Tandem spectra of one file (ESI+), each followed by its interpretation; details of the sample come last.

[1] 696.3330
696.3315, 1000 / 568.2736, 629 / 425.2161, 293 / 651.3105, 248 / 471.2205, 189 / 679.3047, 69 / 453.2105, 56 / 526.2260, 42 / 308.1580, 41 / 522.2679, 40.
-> C32H47N7NaO9+; most likely C32H47N7O9 as [M+Na]+. No structure assigned. RT 3.0 min.
Assigned peaks: 696.3315: C32H47N7NaO9+ precursor; 679.3047: C32H44N6NaO9+; 651.3105: C31H44N6NaO8+
Structure candidates for C32H47N7O9 [M+Na]+, most likely first: CC(N)C(=O)NC(C(=O)N1CCCC1C(=O)NC(Cc1ccc(O)cc1)C(=O)N1CCCC1C(=O)NC(CCC(N)=O)C(=O)O)C(C)C, p=43%; CC(=O)NCCCCC(N)C(=O)N1CCCC1C(=O)NC(Cc1ccc(O)cc1)C(=O)N1CCCC1C(=O)NC(CCC(N)=O)C(=O)O (in silico), p=5%; something else, p=52%

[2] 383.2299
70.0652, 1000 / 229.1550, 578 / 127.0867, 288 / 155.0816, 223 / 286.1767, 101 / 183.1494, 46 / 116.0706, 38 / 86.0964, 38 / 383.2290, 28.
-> C18H31N4O5+; most likely C18H30N4O5 as [M+H]+. No structure assigned. Class: Polypeptides. RT 3.0 min.
Assigned peaks: 383.2290: C18H31N4O5+ precursor; 286.1767: C13H24N3O4+; 229.1550: C11H21N2O3+; 183.1494: C10H19N2O+; 155.0816: C7H11N2O2+; 127.0867: C6H11N2O+; 70.0652: C4H8N+
Structure candidates for C18H30N4O5 [M+H]+, most likely first: CC(C)CC(NC(=O)C1CCCN1C(=O)C1CCCN1C(=O)CN)C(=O)O (in silico), p=10%; CCC(C)C(NC(=O)C1CCCN1C(=O)C1CCCN1C(=O)CN)C(=O)O (in silico), p=6%; something else, p=84%

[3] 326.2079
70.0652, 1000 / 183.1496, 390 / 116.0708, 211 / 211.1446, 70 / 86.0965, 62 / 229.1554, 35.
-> C16H28N3O4+; most likely C16H27N3O4 as [M+H]+. No structure assigned. RT 3.0 min.
Assigned peaks: 211.1446: C11H19N2O2+; 183.1496: C10H19N2O+; 116.0708: C5H10NO2+; 86.0965: C5H12N+; 70.0652: C4H8N+
Structure candidates for C16H27N3O4 [M+H]+, most likely first: Pro-Ile-Pro, CCC(C)C(NC(=O)C1CCCN1)C(=O)N1CCCC1C(=O)O, p=15%; Ile-Pro-Pro, CCC(C)C(N)C(=O)N1CCCC1C(=O)N1CCCC1C(=O)O, p=8%; Pro-Leu-Pro, CC(C)CC(NC(=O)C1CCCN1)C(=O)N1CCCC1C(=O)O, p=7%; something else, p=70%

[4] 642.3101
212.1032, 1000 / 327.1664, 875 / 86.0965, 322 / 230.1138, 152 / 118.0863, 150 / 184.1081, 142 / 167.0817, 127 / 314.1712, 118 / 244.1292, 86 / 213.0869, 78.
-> Composition C27H44N7O11+; not identified further. RT 3.0 min.
Assigned peaks: 327.1664: C14H23N4O5+; 244.1292: C10H18N3O4+; 213.0869: C9H13N2O4+; 212.1032: C9H14N3O3+; 184.1081: C8H14N3O2+; 167.0817: C8H11N2O2+; 118.0863: C5H12NO2+; 86.0965: C5H12N+

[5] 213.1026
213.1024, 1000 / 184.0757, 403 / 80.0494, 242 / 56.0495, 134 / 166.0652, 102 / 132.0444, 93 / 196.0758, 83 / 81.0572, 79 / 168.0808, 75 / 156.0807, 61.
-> Formula only (level 4): C13H12N2O, [M+H]+. RT 3.0 min.
Assigned peaks: 213.1024: C13H13N2O+ precursor; 196.0758: C13H10NO+; 184.0757: C12H10NO+; 168.0808: C12H10N+; 166.0652: C12H8N+; 156.0807: C11H10N+; 132.0444: C8H6NO+; 80.0494: C5H6N+; 56.0495: C3H6N+

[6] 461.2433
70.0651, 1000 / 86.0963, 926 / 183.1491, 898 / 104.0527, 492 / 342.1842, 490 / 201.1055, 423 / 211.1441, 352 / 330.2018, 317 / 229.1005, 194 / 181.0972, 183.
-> C20H37N4O6S+; most likely C20H36N4O6S as [M+H]+. No structure assigned. RT 3.1 min.
Assigned peaks: 342.1842: C16H28N3O3S+; 330.2018: C15H28N3O5+; 211.1441: C11H19N2O2+; 201.1055: C9H17N2OS+; 183.1491: C10H19N2O+; 181.0972: C9H13N2O2+; 104.0527: C4H10NS+; 86.0963: C5H12N+; 70.0651: C4H8N+

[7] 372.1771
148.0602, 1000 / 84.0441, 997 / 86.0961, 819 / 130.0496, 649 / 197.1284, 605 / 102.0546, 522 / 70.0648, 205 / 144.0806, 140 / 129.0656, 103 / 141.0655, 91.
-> C16H26N3O7+; most likely C16H25N3O7 as [M+H]+. No structure assigned. RT 3.1 min.
Assigned peaks: 197.1284: C10H17N2O2+; 148.0602: C5H10NO4+; 144.0806: C10H10N+; 141.0655: C6H9N2O2+; 130.0496: C5H8NO3+; 129.0656: C5H9N2O2+; 102.0546: C4H8NO2+; 86.0961: C5H12N+; 84.0441: C4H6NO+; 70.0648: C4H8N+
Structure candidates, most likely first: CC(C)CC(NC(=O)C1CCC(=O)N1)C(=O)NC(CCC(=O)O)C(=O)O as [M+H]+ (in silico), p=15%; Glu-Leu-Glu, CC(C)CC(NC(=O)C(N)CCC(=O)O)C(=O)NC(CCC(=O)O)C(=O)O as [M+H-H2O]+, p=10%; something else, p=75%

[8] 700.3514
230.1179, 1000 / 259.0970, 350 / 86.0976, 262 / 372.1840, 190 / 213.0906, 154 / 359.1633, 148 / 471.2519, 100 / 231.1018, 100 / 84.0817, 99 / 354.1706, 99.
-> C30H50N7O12+; most likely C30H49N7O12 as [M+H]+. No structure assigned. Class: Carboxylic acids and derivatives. RT 3.1 min.
Assigned peaks: 372.1840: C10H26N7O8+; 359.1633: C24H23O3+; 231.1018: C14H15O3+; 230.1179: C14H16NO2+; 213.0906: C14H13O2+; 84.0817: C5H10N+
Structure candidates for C30H49N7O12 [M+H]+, most likely first: CCC(C)C(NC(=O)C(CCC(=O)O)NC(=O)C(N)CCC(=O)O)C(=O)NC(C(=O)N1CCCC1C(=O)NC(CC(N)=O)C(=O)O)C(C)C, p=49%; something else, p=51%

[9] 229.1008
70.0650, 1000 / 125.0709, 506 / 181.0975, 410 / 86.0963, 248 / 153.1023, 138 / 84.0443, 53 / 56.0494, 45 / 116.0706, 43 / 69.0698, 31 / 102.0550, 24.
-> Composition C10H17N2O2S+; not identified further. Class: Carboxylic acids and derivatives. May be an in-source fragment of scan 6. RT 3.1 min.
Assigned peaks: 181.0975: C9H13N2O2+; 153.1023: C8H13N2O+; 125.0709: C6H9N2O+; 116.0706: C5H10NO2+; 86.0963: C5H12N+; 84.0443: C4H6NO+; 70.0650: C4H8N+; 56.0494: C3H6N+

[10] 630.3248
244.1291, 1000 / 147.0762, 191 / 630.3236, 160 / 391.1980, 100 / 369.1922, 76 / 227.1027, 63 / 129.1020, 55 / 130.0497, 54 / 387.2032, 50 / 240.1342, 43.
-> C30H44N7O8+; most likely C30H43N7O8 as [M+H]+. No structure assigned. RT 3.1 min.
Assigned peaks: 630.3236: C30H44N7O8+ precursor; 391.1980: C19H27N4O5+; 387.2032: C20H27N4O4+; 244.1291: C10H18N3O4+; 240.1342: C11H18N3O3+; 227.1027: C10H15N2O4+; 147.0762: C5H11N2O3+; 130.0497: C5H8NO3+; 129.1020: C6H13N2O+
Structure candidates for C30H43N7O8 [M+H]+, most likely first: NCCCCC(NC(=O)C1CCC(=O)N1)C(=O)NC(Cc1ccccc1)C(=O)N1CCCC1C(=O)NC(CCC(N)=O)C(=O)O (in silico), p=23%; something else, p=77%

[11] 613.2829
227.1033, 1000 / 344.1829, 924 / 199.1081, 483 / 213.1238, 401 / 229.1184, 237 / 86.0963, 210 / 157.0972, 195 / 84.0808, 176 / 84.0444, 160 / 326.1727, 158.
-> C26H41N6O11+; most likely C26H40N6O11 as [M+H]+. No structure assigned. Class: Polypeptides. RT 3.1 min.
Assigned peaks: 229.1184: C10H17N2O4+; 213.1238: C10H17N2O3+; 199.1081: C9H15N2O3+; 157.0972: C7H13N2O2+; 86.0963: C5H12N+; 84.0808: C5H10N+; 84.0444: C4H6NO+
Structure candidates for C26H40N6O11 [M+H]+, most likely first: CC(NC(=O)C1CCC(=O)N1)C(=O)NC(CO)C(=O)N1CCCC1C(=O)NC(CCC(=O)O)C(=O)NC(C(=O)O)C(C)C (in silico), p=13%; something else, p=87%

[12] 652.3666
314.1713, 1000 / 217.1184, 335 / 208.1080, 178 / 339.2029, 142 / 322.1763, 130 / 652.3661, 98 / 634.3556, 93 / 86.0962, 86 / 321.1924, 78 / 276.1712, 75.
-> C30H50N7O9+; most likely C30H49N7O9 as [M+H]+. No structure assigned. Class: Polypeptides. RT 3.1 min.
Assigned peaks: 652.3661: C30H50N7O9+ precursor; 634.3556: C30H48N7O8+; 339.2029: C16H27N4O4+; 321.1924: C16H25N4O3+; 276.1712: C15H22N3O2+; 217.1184: C9H17N2O4+; 208.1080: C10H14N3O2+; 86.0962: C5H12N+
Structure candidates for C30H49N7O9 [M+H]+, most likely first: CC(C)CC(NC(=O)C1CCCN1C(=O)C(N)CCC(N)=O)C(=O)N1CCCC1C(=O)N1CCCC1C(=O)NC(C(=O)O)C(C)O (in silico), p=16%; something else, p=84%

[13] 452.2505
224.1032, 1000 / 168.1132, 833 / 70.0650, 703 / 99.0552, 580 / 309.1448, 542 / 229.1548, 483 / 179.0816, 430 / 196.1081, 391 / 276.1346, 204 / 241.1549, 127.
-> C21H34N5O6+; most likely C21H33N5O6 as [M+H]+. No structure assigned. RT 3.1 min.
Assigned peaks: 309.1448: C15H21N2O5+; 276.1346: C14H18N3O3+; 241.1549: C12H21N2O3+; 229.1548: C11H21N2O3+; 224.1032: C10H14N3O3+; 196.1081: C9H14N3O2+; 179.0816: C9H11N2O2+; 168.1132: C8H14N3O+; 99.0552: C4H7N2O+; 70.0650: C4H8N+

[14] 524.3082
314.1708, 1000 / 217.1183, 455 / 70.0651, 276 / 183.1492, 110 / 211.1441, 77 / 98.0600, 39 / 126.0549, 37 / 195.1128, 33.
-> C25H42N5O7+; most likely C25H41N5O7 as [M+H]+. No structure assigned. Class: Polypeptides. RT 3.2 min.
Assigned peaks: 314.1708: C14H24N3O5+; 217.1183: C9H17N2O4+; 211.1441: C11H19N2O2+; 183.1492: C10H19N2O+; 70.0651: C4H8N+
Structure candidates for C25H41N5O7 [M+H]+, most likely first: CCC(C)C(NC(=O)C1CCCN1)C(=O)N1CCCC1C(=O)N1CCCC1C(=O)NC(C(=O)O)C(C)O (in silico), p=16%; CC(C)CC(NC(=O)C1CCCN1)C(=O)N1CCCC1C(=O)N1CCCC1C(=O)NC(C(=O)O)C(C)O (in silico), p=8%; something else, p=76%

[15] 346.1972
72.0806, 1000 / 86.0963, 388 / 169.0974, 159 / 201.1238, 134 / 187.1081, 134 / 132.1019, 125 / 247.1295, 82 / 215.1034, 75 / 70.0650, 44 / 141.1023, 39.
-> C15H28N3O6+; most likely C15H27N3O6 as [M+H]+. No structure assigned. Class: Polypeptides. RT 3.2 min.
Assigned peaks: 247.1295: C10H19N2O5+; 215.1034: C9H15N2O4+; 201.1238: C9H17N2O3+; 187.1081: C8H15N2O3+; 169.0974: C8H13N2O2+; 132.1019: C6H14NO2+; 86.0963: C5H12N+; 72.0806: C4H10N+; 70.0650: C4H8N+
Structure candidates for C15H27N3O6 [M+H]+, most likely first: Val-Asp-Ile, CCC(C)C(NC(=O)C(CC(=O)O)NC(=O)C(N)C(C)C)C(=O)O, p=9%; Val-Asp-Leu, CC(C)CC(NC(=O)C(CC(=O)O)NC(=O)C(N)C(C)C)C(=O)O, p=7%; something else, p=84%

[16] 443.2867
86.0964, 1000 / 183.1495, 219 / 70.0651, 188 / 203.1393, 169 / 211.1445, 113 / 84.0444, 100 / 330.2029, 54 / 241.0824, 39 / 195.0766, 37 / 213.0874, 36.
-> C21H39N4O6+; most likely C21H38N4O6 as [M+H]+. No structure assigned. Class: Polypeptides. RT 3.2 min.
Assigned peaks: 330.2029: C15H28N3O5+; 211.1445: C11H19N2O2+; 203.1393: C9H19N2O3+; 183.1495: C10H19N2O+; 86.0964: C5H12N+; 84.0444: C4H6NO+; 70.0651: C4H8N+
Structure candidates for C21H38N4O6 [M+H]+, most likely first: CCC(C)C(N)C(=O)N1CCCC1C(=O)NC(C(=O)NC(C(=O)O)C(C)O)C(C)CC (in silico), p=6%; CCC(C)C(N)C(=O)N1CCCC1C(=O)NC(CC(C)C)C(=O)NC(C(=O)O)C(C)O (in silico), p=4%; something else, p=90%

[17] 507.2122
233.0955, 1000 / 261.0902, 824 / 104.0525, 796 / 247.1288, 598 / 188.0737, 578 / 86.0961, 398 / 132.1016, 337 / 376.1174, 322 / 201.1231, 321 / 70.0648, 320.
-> C20H35N4O9S+; most likely C20H34N4O9S as [M+H]+. No structure assigned. Class: Polypeptides. RT 3.2 min.
Assigned peaks: 376.1174: C14H22N3O7S+; 247.1288: C10H19N2O5+; 201.1231: C9H17N2O3+; 188.0737: C8H14NO2S+; 132.1016: C6H14NO2+; 104.0525: C4H10NS+; 86.0961: C5H12N+; 70.0648: C4H8N+
Structure candidates for C20H34N4O9S [M+H]+, most likely first: CCC(C)C(NC(=O)C(CC(=O)O)NC(=O)C(CCC(=O)O)NC(=O)C(N)CCSC)C(=O)O (in silico), p=5%; CSCCC(N)C(=O)NC(CCC(=O)O)C(=O)NC(CC(=O)O)C(=O)NC(CC(C)C)C(=O)O (in silico), p=5%; something else, p=90%

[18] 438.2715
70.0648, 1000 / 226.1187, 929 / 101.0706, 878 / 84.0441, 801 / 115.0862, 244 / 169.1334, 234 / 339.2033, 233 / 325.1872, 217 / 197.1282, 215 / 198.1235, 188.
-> C21H36N5O5+; most likely C21H35N5O5 as [M+H]+. No structure assigned. Class: Carboxylic acids and derivatives. RT 3.2 min.
Assigned peaks: 339.2033: C16H27N4O4+; 325.1872: C15H25N4O4+; 226.1187: C10H16N3O3+; 198.1235: C9H16N3O2+; 197.1282: C10H17N2O2+; 169.1334: C9H17N2O+; 115.0862: C5H11N2O+; 101.0706: C4H9N2O+; 84.0441: C4H6NO+; 70.0648: C4H8N+

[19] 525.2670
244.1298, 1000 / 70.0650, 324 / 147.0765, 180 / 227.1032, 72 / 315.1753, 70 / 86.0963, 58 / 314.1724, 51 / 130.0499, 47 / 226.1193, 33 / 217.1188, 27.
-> C23H37N6O8+; most likely C23H36N6O8 as [M+H]+. No structure assigned. Class: Polypeptides. RT 3.2 min.
Assigned peaks: 315.1753: C11H27N2O8+; 244.1298: C10H18N3O4+; 147.0765: C5H11N2O3+; 130.0499: C5H8NO3+; 86.0963: C5H12N+; 70.0650: C4H8N+
Structure candidates for C23H36N6O8 [M+H]+, most likely first: CC(C)CC(NC(=O)CNC(=O)C1CCC(=O)N1)C(=O)N1CCCC1C(=O)NC(CCC(N)=O)C(=O)O (in silico), p=9%; CCC(C)C(NC(=O)CNC(=O)C1CCC(=O)N1)C(=O)N1CCCC1C(=O)NC(CCC(N)=O)C(=O)O (in silico), p=4%; something else, p=87%

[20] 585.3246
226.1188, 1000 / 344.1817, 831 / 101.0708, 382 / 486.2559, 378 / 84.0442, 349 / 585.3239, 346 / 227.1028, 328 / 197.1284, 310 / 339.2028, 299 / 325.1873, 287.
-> C26H45N6O9+; most likely C26H44N6O9 as [M+H]+. No structure assigned. RT 3.2 min.
Assigned peaks: 585.3239: C26H45N6O9+ precursor; 486.2559: C21H36N5O8+; 344.1817: C15H26N3O6+; 339.2028: C16H27N4O4+; 325.1873: C15H25N4O4+; 227.1028: C10H15N2O4+; 226.1188: C10H16N3O3+; 197.1284: C10H17N2O2+; 101.0708: C4H9N2O+; 84.0442: C4H6NO+

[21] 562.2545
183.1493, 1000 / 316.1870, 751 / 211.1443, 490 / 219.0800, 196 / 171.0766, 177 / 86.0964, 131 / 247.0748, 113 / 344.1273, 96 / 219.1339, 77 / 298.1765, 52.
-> C23H40N5O9S+; most likely C23H39N5O9S as [M+H]+. No structure assigned. RT 3.2 min.
Assigned peaks: 344.1273: C14H22N3O5S+; 316.1870: C14H26N3O5+; 298.1765: C14H24N3O4+; 219.1339: C9H19N2O4+; 211.1443: C11H19N2O2+; 183.1493: C10H19N2O+; 171.0766: C7H11N2O3+; 86.0964: C5H12N+
Structure candidates for C23H39N5O9S [M+H]+, most likely first: CCC(C)C(NC(=O)C1CCCN1C(=O)C(CCSC)NC(=O)C(N)CC(=O)O)C(=O)NC(CO)C(=O)O (in silico), p=11%; CSCCC(NC(=O)C(N)CC(=O)O)C(=O)N1CCCC1C(=O)NC(CC(C)C)C(=O)NC(CO)C(=O)O (in silico), p=6%; something else, p=83%

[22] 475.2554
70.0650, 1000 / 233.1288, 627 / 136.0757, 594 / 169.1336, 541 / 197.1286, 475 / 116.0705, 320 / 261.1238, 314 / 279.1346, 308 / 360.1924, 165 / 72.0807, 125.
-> C24H35N4O6+; most likely C24H34N4O6 as [M+H]+. No structure assigned. Class: Polypeptides. RT 3.2 min.
Assigned peaks: 360.1924: C19H26N3O4+; 279.1346: C14H19N2O4+; 261.1238: C14H17N2O3+; 233.1288: C13H17N2O2+; 197.1286: C10H17N2O2+; 169.1336: C9H17N2O+; 136.0757: C8H10NO+; 116.0705: C5H10NO2+; 72.0807: C4H10N+; 70.0650: C4H8N+
Structure candidates for C24H34N4O6 [M+H]+, most likely first: CC(C)C(N)C(=O)N1CCCC1C(=O)NC(Cc1ccc(O)cc1)C(=O)N1CCCC1C(=O)O (in silico), p=22%; something else, p=78%

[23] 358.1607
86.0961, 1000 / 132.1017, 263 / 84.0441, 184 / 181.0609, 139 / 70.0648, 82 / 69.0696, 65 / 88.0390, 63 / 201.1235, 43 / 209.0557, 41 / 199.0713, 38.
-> C15H24N3O7+; most likely C15H23N3O7 as [M+H]+. No structure assigned. RT 3.3 min.
Assigned peaks: 209.0557: C9H9N2O4+; 201.1235: C9H17N2O3+; 181.0609: C8H9N2O3+; 132.1017: C6H14NO2+; 88.0390: C3H6NO2+; 86.0961: C5H12N+; 84.0441: C4H6NO+; 70.0648: C4H8N+; 69.0696: C5H9+
Structure candidates for C15H23N3O7 [M+H]+, most likely first: CCC(C)C(NC(=O)C(CC(=O)O)NC(=O)C1CCC(=O)N1)C(=O)O (in silico), p=14%; something else, p=86%

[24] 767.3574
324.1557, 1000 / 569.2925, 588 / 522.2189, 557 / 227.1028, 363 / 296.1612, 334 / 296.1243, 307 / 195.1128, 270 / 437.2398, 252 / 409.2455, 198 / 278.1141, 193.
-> C33H51N8O13+; most likely C33H50N8O13 as [M+H]+. No structure assigned. Class: Polypeptides. RT 3.3 min.
Assigned peaks: 227.1028: C10H15N2O4+; 195.1128: C10H15N2O2+

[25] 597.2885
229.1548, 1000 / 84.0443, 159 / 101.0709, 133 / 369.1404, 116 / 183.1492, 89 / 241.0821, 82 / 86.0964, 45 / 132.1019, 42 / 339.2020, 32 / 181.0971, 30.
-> C26H41N6O10+; most likely C26H40N6O10 as [M+H]+. No structure assigned. RT 3.3 min.
Assigned peaks: 369.1404: C15H21N4O7+; 229.1548: C11H21N2O3+; 183.1492: C10H19N2O+; 132.1019: C6H14NO2+; 101.0709: C4H9N2O+; 86.0964: C5H12N+; 84.0443: C4H6NO+
Structure candidates for C26H40N6O10 [M+H]+, most likely first: CCC(C)C(NC(=O)C1CCCN1C(=O)C(CCC(N)=O)NC(=O)C(CCC(=O)O)NC(=O)C1CCC(=O)N1)C(=O)O (in silico), p=11%; CC(C)CC(NC(=O)C1CCCN1C(=O)C(CCC(N)=O)NC(=O)C(CCC(=O)O)NC(=O)C1CCC(=O)N1)C(=O)O (in silico), p=3%; something else, p=86%

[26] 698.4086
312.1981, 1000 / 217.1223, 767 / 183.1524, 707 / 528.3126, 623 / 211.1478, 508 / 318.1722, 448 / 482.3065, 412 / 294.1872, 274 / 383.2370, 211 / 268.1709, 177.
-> C32H56N7O10+; most likely C32H55N7O10 as [M+H]+. No structure assigned. Class: Polypeptides. RT 3.3 min.
Assigned peaks: 528.3126: C23H42N7O7+; 312.1981: C9H26N7O5+; 294.1872: C9H24N7O4+; 217.1223: C14H17O2+; 211.1478: C16H19+

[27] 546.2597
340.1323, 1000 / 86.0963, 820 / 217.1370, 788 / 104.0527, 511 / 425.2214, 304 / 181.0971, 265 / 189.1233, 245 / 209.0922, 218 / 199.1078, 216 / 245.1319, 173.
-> C23H40N5O8S+; most likely C23H39N5O8S as [M+H]+. No structure assigned. RT 3.3 min.
Assigned peaks: 340.1323: C15H22N3O4S+; 217.1370: C10H21N2OS+; 209.0922: C10H13N2O3+; 199.1078: C9H15N2O3+; 189.1233: C8H17N2O3+; 181.0971: C9H13N2O2+; 104.0527: C4H10NS+; 86.0963: C5H12N+
Structure candidates for C23H39N5O8S [M+H]+, most likely first: CSCCC(NC(=O)C1CCCN1C(=O)C(N)CCC(=O)O)C(=O)NC(CC(C)C)C(=O)NCC(=O)O (in silico), p=12%; CCC(C)C(NC(=O)C(CCSC)NC(=O)C1CCCN1C(=O)C(N)CCC(=O)O)C(=O)NCC(=O)O (in silico), p=4%; something else, p=84%

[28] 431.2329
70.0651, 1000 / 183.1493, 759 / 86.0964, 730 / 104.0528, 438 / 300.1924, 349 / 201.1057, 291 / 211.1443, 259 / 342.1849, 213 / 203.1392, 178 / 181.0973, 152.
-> C19H35N4O5S+; most likely C19H34N4O5S as [M+H]+. No structure assigned. Class: Polypeptides. RT 3.3 min.
Assigned peaks: 342.1849: C16H28N3O3S+; 300.1924: C14H26N3O4+; 211.1443: C11H19N2O2+; 203.1392: C9H19N2O3+; 201.1057: C9H17N2OS+; 183.1493: C10H19N2O+; 181.0973: C9H13N2O2+; 104.0528: C4H10NS+; 86.0964: C5H12N+; 70.0651: C4H8N+
Structure candidates for C19H34N4O5S [M+H]+, most likely first: CSCCC(N)C(=O)N1CCCC1C(=O)NC(CC(C)C)C(=O)NC(C)C(=O)O (in silico), p=6%; CCC(C)C(NC(=O)C1CCCN1C(=O)C(N)CCSC)C(=O)NC(C)C(=O)O (in silico), p=4%; something else, p=90%

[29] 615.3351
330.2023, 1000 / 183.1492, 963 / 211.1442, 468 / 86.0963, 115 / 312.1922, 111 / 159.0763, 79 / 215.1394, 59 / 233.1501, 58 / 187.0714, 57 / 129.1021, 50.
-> C27H47N6O10+; most likely C27H46N6O10 as [M+H]+. No structure assigned. RT 3.4 min.
Assigned peaks: 330.2023: C15H28N3O5+; 312.1922: C15H26N3O4+; 215.1394: C10H19N2O3+; 211.1442: C11H19N2O2+; 187.0714: C7H11N2O4+; 183.1492: C10H19N2O+; 159.0763: C6H11N2O3+; 129.1021: C6H13N2O+; 86.0963: C5H12N+

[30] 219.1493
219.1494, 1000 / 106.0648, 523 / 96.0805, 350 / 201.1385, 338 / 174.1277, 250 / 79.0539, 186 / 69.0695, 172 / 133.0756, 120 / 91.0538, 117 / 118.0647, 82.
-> C13H19N2O+; most likely C13H18N2O as [M+H]+. No structure assigned. RT 3.4 min.
Assigned peaks: 219.1494: C13H19N2O+ precursor; 201.1385: C13H17N2+; 174.1277: C12H16N+; 133.0756: C8H9N2+; 118.0647: C8H8N+; 106.0648: C7H8N+; 96.0805: C6H10N+; 91.0538: C7H7+; 79.0539: C6H7+; 69.0695: C5H9+
Structure candidates for C13H18N2O [M+H]+, most likely first: (5,5-dimethyl-4,6-dihydro-1H-pyrimidin-2-yl)-phenylmethanol, CC1(C)CN=C(C(O)c2ccccc2)NC1, p=17%; 1,4,5,6,7,8-hexahydro-1,3-diazocin-2-yl(phenyl)methanol, OC(C1=NCCCCCN1)c1ccccc1, p=9%; something else, p=74%

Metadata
Organism: Escherichia coli
Instrument: Orbitrap ID-X
Preparation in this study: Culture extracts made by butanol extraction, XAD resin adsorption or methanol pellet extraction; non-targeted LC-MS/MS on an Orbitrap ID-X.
Medium: LB
Method: Orbitrap ID-X LC-MS/MS
Extract: methanol pellet extraction
Study: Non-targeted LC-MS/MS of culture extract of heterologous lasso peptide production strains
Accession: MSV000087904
